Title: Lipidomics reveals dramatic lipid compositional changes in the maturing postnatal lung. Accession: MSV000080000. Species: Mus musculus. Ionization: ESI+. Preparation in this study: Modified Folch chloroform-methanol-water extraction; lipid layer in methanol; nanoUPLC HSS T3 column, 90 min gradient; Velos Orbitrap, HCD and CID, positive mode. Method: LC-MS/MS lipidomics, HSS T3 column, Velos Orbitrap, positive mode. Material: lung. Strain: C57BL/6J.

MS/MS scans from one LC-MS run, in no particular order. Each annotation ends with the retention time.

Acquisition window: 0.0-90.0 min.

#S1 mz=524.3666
dominant: 184.0051 506.3588 [C26H53NO6P+ (loss of H2O)]. intermediate: 469.0801. minor: 507.4164.
The ion is best explained as C26H55NO7P+. RT = 22.1 min

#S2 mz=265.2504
dominant: 265.2505 [C18H33O+ precursor]. intermediate: 95.0850 [C7H11+ (loss of C11H22O)] 97.1006 [C7H13+ (loss of C11H20O)] 109.1005 [C8H13+ (loss of C10H20O)] 111.1161 [C8H15+ (loss of C10H18O)] 121.1003 [C9H13+ (loss of C9H20O)] 123.1161 [C9H15+ (loss of C9H18O)] 135.1158 [C10H15+ (loss of C8H18O)] 149.1314 [C11H17+ (loss of C7H16O)] 247.2402 [C18H31+ (loss of H2O)]. minor: 93.0694 [C7H9+ (loss of C11H24O)] 97.0643 [C6H9O+ (loss of C12H24)] 99.0797 [C6H11O+ (loss of C12H22)] 107.0849 [C8H11+ (loss of C10H22O)] 111.0797 [C7H11O+ (loss of C11H22)] 124.1111 125.0950 [C8H13O+ (loss of C10H20)] 125.1315 [C9H17+ (loss of C9H16O)] 137.1314 [C10H17+ (loss of C8H16O)] 139.1110 [C9H15O+ (loss of C9H18)] 139.1219 150.1265 151.1469 [C11H19+ (loss of C7H14O)] 153.1264 [C10H17O+ (loss of C8H16)] 163.1472 [C12H19+ (loss of C6H14O)] 164.1417 165.1625 [C12H21+ (loss of C6H12O)] 169.1571 177.1625 [C13H21+ (loss of C5H12O)] 191.1780 [C14H23+ (loss of C4H10O)] 193.1687 205.1510 205.1928 [C15H25+ (loss of C3H8O)] 206.1391 207.1470 222.1945.
Ion formula C18H33O+; adduct and structure open. Likely class: Fatty Acyls. RT = 24.6 min

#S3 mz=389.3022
dominant: 105.0693 [C8H9+] 389.3024 [C25H41O3+ precursor]. intermediate: 91.0538 [C7H7+] 93.0693 [C7H9+] 95.0850 [C7H11+] 107.0849 [C8H11+] 119.0847 [C9H11+] 121.1005 [C9H13+] 131.0848 [C10H11+] 133.1004 [C10H13+] 135.1158 [C10H15+] 145.1001 [C11H13+] 171.1157 [C13H15+] 175.1468 [C13H19+] 185.1311 [C14H17+] 189.1625 [C14H21+] 215.1779 [C16H23+ (loss of C9H18O3)] 297.2557 [C22H33+ (loss of C3H8O3)] 315.2659 [C22H35O+ (loss of C3H6O2)]. minor: 109.1005 [C8H13+] 117.0690 [C9H9+] 123.1161 [C9H15+] 129.0536 [C6H9O3+] 129.0693 [C10H9+] 143.0846 [C11H11+] 147.1159 [C11H15+] 149.1317 [C11H17+] 157.1000 [C12H13+] 159.1158 [C12H15+] 161.1315 [C12H17+] 173.1317 [C13H17+] 201.1618 [C15H21+ (loss of C10H20O3)] 203.1779 [C15H23+ (loss of C10H18O3)] 213.1615 [C16H21+ (loss of C9H20O3)] 217.1937 [C16H25+ (loss of C9H16O3)] 229.1939 [C17H25+ (loss of C8H16O3)].
Ion formula C25H41O3+; adduct and structure open. RT = 24.7 min

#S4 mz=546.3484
dominant: 146.9808 [C2H5NaO4P+] 341.3029 [C21H41O3+] 487.2760 [C23H45NaO7P+ (loss of C3H9N)]. intermediate: 104.1065 [C5H14NO+] 546.3490 [C26H54NNaO7P+ precursor]. minor: 184.0720.
[M+Na]+ of C26H54NO7P. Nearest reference: LPC 18:0; the fit is partial. RT = 22.5 min

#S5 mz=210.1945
dominant: 98.0958 [C6H12N+ (loss of C6H12N2)] 138.1267 [C9H16N+ (loss of C3H8N2)] 153.1374 [C9H17N2+ (loss of C3H7N)] 210.1951 [C12H24N3+ precursor]. intermediate: 96.0802 [C6H10N+ (loss of C6H14N2)] 113.1066 [C6H13N2+ (loss of C6H11N)] 148.1109 149.1186 [C10H15N+•] 150.0903 152.1058 153.1089 164.1060 192.1370 193.1682 [C12H21N2+ (loss of NH3)]. minor: 151.1222 168.1007.
C12H24N3+; most likely C12H23N3 as [M+H]+. No structure assigned. RT = 23.8 min

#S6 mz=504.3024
dominant: 461.2609 [C21H43NaO7P+ (loss of C2H5N)]. intermediate: 443.2502 [C21H41NaO6P+ (loss of C2H7NO)] 504.3018 [C23H48NNaO7P+ precursor]. minor: 341.3028 [C21H41O3+ (loss of C2H7NNaO4P)].
C23H48NO7P, seen as [M+Na]+: LPE 18:0. RT = 23.8 min

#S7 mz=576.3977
dominant: 104.1064 [C5H14NO+] 184.0718 [C5H15NO4P+]. intermediate: 558.3880 [C30H57NO6P+ (loss of H2O)] 576.3981 [C30H59NO7P+ precursor].
Fragments are those of a lysophosphatidylcholine. Mass fits LPC 22:2, C30H58NO7P, as [M+H]+. RT = 25.2 min

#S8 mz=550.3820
dominant: 104.1064 [C5H14NO+] 184.0719 [C5H15NO4P+]. intermediate: 532.3724 [C28H55NO6P+ (loss of H2O)] 550.3825 [C28H57NO7P+ precursor].
Level 3: LPC 20:1 | C28H56NO7P | [M+H]+. RT = 24.2 min

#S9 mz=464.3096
dominant: 292.2977 [C20H38N+ (loss of C3H9O6P)] 310.3081 [C20H40NO+ (loss of C3H7O5P)]. intermediate: 390.2744 [C20H41NO4P+ (loss of C3H6O2)] 446.2997 [C23H45NO5P+ (loss of H2O)] 464.3100 [C23H47NO6P+ precursor]. minor: 155.0093 [C3H8O5P+].
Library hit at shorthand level: LPE O-18:2 | C23H46NO6P | [M+H]+. RT = 21.8 min

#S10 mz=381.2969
dominant: 289.2505 [C20H33O+ (loss of C3H8O3)]. intermediate: 95.0849 [C7H11+] 107.0849 [C8H11+] 109.1005 [C8H13+] 121.1003 [C9H13+] 123.1160 [C9H15+] 131.0845 [C10H11+] 135.1158 [C10H15+] 137.1314 [C10H17+] 145.0999 [C11H13+] 149.1312 [C11H17+] 163.1469 [C12H19+] 165.1626 [C12H21+] 173.1310 [C13H17+] 177.1623 [C13H21+] 187.1466 [C14H19+ (loss of C9H22O4)] 191.1779 [C14H23+ (loss of C9H18O4)] 201.1621 [C15H21+ (loss of C8H20O4)] 215.1778 261.2554 [C19H33+ (loss of C4H8O4)] 271.2401 [C20H31+ (loss of C3H10O4)] 307.2610 [C20H35O2+ (loss of C3H6O2)] 363.2863 [C23H39O3+ (loss of H2O)] 381.2968 [C23H41O4+ precursor]. minor: 93.0693 [C7H9+] 105.0692 [C8H9+] 119.0848 133.1001 147.1156 151.1469 [C11H19+] 159.1155 [C12H15+] 161.1310 [C12H17+] 175.1468 [C13H19+] 179.1779 189.1622.
C23H41O4+; most likely C23H40O4 as [M+H]+. No structure assigned. RT = 22.8 min
